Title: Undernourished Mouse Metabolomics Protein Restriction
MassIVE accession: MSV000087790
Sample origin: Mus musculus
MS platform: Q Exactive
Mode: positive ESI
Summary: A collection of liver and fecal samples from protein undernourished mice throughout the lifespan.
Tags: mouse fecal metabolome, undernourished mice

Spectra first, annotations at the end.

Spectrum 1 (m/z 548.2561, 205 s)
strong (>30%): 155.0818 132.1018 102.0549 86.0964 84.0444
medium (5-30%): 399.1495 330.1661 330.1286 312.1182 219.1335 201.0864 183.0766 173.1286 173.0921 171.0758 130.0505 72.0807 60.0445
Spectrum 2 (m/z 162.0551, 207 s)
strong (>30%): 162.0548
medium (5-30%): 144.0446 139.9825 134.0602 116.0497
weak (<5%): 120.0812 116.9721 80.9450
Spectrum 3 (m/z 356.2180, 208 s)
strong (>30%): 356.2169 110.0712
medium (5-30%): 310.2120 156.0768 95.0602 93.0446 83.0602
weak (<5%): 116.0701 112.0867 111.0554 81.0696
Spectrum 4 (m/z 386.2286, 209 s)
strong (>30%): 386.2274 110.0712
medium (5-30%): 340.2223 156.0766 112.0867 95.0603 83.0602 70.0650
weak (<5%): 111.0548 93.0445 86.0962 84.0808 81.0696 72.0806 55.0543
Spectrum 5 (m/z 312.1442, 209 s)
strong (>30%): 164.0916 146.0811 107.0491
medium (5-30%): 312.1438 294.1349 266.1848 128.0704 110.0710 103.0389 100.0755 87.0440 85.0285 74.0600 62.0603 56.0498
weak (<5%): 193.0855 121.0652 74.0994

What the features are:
1 (548.2561): C22H38N5O11+; most likely C22H37N5O11 as [M+H]+. No structure assigned. Likely class: Polypeptides.
Peak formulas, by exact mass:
- 399.1495 = C16H23N4O8+
- 330.1661 = C14H24N3O6+
- 330.1286 = C13H20N3O7+
- 312.1182 = C13H18N3O6+
- 219.1335 = C9H19N2O4+
- 201.0864 = C8H13N2O4+
- 183.0766 = C8H11N2O3+
- 173.1286 = C8H17N2O2+
- 173.0921 = C7H13N2O3+
- 171.0758 = C7H11N2O3+
- 155.0818 = C7H11N2O2+
- 132.1018 = C6H14NO2+
- 130.0505 = C5H8NO3+
- 102.0549 = C4H8NO2+
- 86.0964 = C5H12N+
- 84.0444 = C4H6NO+
- 72.0807 = C4H10N+
- 60.0445 = C2H6NO+
Structure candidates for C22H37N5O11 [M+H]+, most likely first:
- 0.15 CC(C)CC(NC(=O)C(CO)NC(=O)C(CCC(=O)O)NC(=O)C(C)NC(=O)C(N)CCC(=O)O)C(=O)O (in silico)
- 0.85 not listed
2 (162.0551): C9H8NO2+; most likely C9H7NO2 as [M+H]+. No structure assigned. (p = 0.86).
Peak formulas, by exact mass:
- 162.0548 = C9H8NO2+ precursor
- 144.0446 = C9H6NO+ (loss of H2O)
- 134.0602 = C8H8NO+ (loss of CO)
- 116.0497 = C8H6N+ (loss of CH2O2)
3 (356.2180): C17H30N3O5+; most likely C17H29N3O5 as [M+H]+. No structure assigned. Likely class: Carboxylic acids and derivatives.
Peak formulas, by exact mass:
- 356.2169 = C17H30N3O5+ precursor
- 310.2120 = C16H28N3O3+ (loss of CH2O2)
- 156.0768 = C6H10N3O2+
- 112.0867 = C5H10N3+
- 110.0712 = C5H8N3+
- 95.0602 = C5H7N2+
- 93.0446 = C5H5N2+
- 83.0602 = C4H7N2+
4 (386.2286): Ion formula probably C18H32N3O6+. Likely class: Carboxylic acids and derivatives. (p = 0.89).
Peak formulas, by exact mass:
- 386.2274 = C18H32N3O6+ precursor
- 340.2223 = C17H30N3O4+ (loss of CH2O2)
- 156.0766 = C6H10N3O2+
- 112.0867 = C5H10N3+
- 110.0712 = C5H8N3+
- 95.0603 = C5H7N2+
- 93.0445 = C5H5N2+
- 83.0602 = C4H7N2+
- 70.0650 = C4H8N+
5 (312.1442): The ion is C15H22NO6+.
Peak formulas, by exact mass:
- 312.1438 = C15H22NO6+ precursor
- 164.0916 = C6H14NO4+
- 146.0811 = C6H12NO3+
- 128.0704 = C6H10NO2+
- 107.0491 = C7H7O+
- 103.0389 = C4H7O3+
- 100.0755 = C5H10NO+
- 87.0440 = C4H7O2+
- 85.0285 = C4H5O2+
- 74.0600 = C3H8NO+
- 62.0603 = C2H8NO+
- 56.0498 = C3H6N+
